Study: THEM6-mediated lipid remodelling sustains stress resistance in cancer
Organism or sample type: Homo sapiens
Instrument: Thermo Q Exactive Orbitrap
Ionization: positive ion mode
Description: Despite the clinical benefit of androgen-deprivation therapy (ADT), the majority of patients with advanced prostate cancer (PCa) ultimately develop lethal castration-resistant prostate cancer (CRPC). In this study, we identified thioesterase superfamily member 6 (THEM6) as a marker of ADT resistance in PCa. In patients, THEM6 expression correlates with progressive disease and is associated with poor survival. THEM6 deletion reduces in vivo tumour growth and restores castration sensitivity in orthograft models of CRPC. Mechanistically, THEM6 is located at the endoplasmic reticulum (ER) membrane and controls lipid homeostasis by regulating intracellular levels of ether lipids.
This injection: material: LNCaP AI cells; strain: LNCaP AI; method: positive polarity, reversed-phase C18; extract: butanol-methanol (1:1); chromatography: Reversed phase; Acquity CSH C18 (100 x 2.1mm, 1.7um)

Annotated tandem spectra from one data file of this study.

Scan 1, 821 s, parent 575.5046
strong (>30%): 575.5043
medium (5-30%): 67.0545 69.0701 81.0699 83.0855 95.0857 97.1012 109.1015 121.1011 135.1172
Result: Ion formula C37H67O4+; adduct and structure open.
Peak formulas, by exact mass: 575.5043: C37H67O4+ (precursor); 135.1172: C10H15+; 121.1011: C9H13+; 109.1015: C8H13+; 97.1012: C7H13+; 95.0857: C7H11+; 83.0855: C6H11+; 81.0699: C6H9+; 69.0701: C5H9+; 67.0545: C5H7+

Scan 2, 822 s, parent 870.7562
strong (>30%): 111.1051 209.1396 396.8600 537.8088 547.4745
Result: Ion formula C55H100NO6+; adduct and structure open.
Peak formulas, by exact mass: 547.4745: C35H63O4+; 209.1396: C9H21O5+

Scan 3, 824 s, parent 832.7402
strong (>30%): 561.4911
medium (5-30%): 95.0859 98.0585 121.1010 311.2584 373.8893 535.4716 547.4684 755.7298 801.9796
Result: Best ion formula, uncertain: C52H98NO6+.
Peak formulas, by exact mass: 755.7298: C51H95O3+ (loss of CH3NO3); 561.4911: C36H65O4+; 535.4716: C34H63O4+; 311.2584: C19H35O3+; 121.1010: C9H13+; 95.0859: C7H11+
